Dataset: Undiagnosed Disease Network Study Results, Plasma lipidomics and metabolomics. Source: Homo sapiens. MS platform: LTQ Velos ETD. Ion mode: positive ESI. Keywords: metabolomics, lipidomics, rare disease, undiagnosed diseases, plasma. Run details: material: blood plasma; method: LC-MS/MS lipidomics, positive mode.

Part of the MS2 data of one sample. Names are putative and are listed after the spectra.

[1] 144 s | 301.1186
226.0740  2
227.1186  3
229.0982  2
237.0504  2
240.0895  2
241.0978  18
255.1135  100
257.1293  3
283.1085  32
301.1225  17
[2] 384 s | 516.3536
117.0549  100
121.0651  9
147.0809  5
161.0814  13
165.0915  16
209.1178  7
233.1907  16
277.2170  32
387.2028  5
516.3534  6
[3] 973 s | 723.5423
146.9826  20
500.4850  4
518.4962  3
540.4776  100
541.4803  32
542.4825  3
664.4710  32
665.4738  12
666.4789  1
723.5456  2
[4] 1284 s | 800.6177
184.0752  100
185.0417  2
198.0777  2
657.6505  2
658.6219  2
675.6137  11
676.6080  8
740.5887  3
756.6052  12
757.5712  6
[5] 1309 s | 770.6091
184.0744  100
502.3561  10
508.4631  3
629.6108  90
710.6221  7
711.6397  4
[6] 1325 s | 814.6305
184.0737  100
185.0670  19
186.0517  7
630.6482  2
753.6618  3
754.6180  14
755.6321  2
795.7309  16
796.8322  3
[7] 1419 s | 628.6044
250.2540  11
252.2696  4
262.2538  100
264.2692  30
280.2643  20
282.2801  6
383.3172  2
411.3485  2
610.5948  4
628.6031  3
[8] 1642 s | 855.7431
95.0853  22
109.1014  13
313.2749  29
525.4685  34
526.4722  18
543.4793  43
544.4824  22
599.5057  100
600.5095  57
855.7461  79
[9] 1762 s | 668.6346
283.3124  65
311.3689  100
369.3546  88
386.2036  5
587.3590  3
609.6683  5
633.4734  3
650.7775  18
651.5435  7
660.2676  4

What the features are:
1 (301.1186): C16H17N2O4+; most likely C16H16N2O4 as [M+H]+. No structure assigned.
Annotated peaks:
- 301.1225 C16H17N2O4+ (precursor)
- 283.1085 C16H15N2O3+ (H2O lost)
- 255.1135 C15H15N2O2+ (CH2O2 lost)
- 241.0978 C14H13N2O2+ (C2H4O2 lost)
Chance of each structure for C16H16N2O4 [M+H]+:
- C=CC1=C(C)C(=CC2=C(C)C(=CCC(=O)O)C(=O)N2)NC1=O (in silico): 5%
- C=CC1=C(C)C(=O)NC1=CC1=C(C)C(=CCC(=O)O)C(=O)N1 (in silico): 5%
- something else: 90%
2 (516.3536): C27H50NO8+; most likely C27H46O8 as [M+NH4]+. No structure assigned. Likely class: Benzene and substituted derivatives.
Annotated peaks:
- 516.3534 C27H50NO8+ (precursor)
- 387.2028 C19H31O8+
- 277.2170 C18H29O2+
- 233.1907 C16H25O+
- 209.1178 C12H17O3+
- 165.0915 C10H13O2+
- 161.0814 C7H13O4+
- 147.0809 C10H11O+
- 121.0651 C8H9O+
- 117.0549 C5H9O3+
Chance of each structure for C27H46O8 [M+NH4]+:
- COC(=O)COCCOCCOCCOCCOCCOc1ccc(C(C)(C)CC(C)(C)C)cc1 (in silico): 23%
- something else: 77%
3 (723.5423): C39H77N2NaO6P+; most likely C39H77N2O6P as [M+Na]+. No structure assigned.
Annotated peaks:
- 723.5456 C39H77N2NaO6P+ (precursor)
- 664.4710 C36H68NNaO6P+ (C3H9N lost)
- 146.9826 C2H5NaO4P+
4 (800.6177): The ion is C45H87NO8P+. Likely class: Glycerophospholipids.
Annotated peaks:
- 184.0752 C12H10NO+
5 (770.6091): Level 3: PC O-36:3 | C44H84NO7P | [M+H]+. Sum composition; the individual chains are not resolved.
Annotated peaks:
- 184.0744 C5H15NO4P+
6 (814.6305): phosphatidylcholine; PC 38:2; C46H88NO8P; [M+H]+.
Annotated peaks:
- 184.0737 C5H15NO4P+
7 (628.6044): The ion is C42H78NO2+.
Annotated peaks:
- 628.6031 C42H78NO2+ (precursor)
- 282.2801 C18H36NO+
- 280.2643 C18H34NO+
- 264.2692 C18H34N+
- 262.2538 C18H32N+
- 250.2540 C17H32N+
8 (855.7431): C55H99O6+; most likely C55H98O6 as [M+H]+. No structure assigned.
Annotated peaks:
- 855.7461 C55H99O6+ (precursor)
- 599.5057 C39H67O4+
- 543.4793 C36H63O3+
- 525.4685 C36H61O2+
- 313.2749 C19H37O3+
- 109.1014 C8H13+
- 95.0853 C7H11+
9 (668.6346): [M+NH4]+ of CE 18:1, C45H78O2 (rule-based lipid annotation). Double-bond position and branching are not determined.
Annotated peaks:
- 311.3689 C22H47+
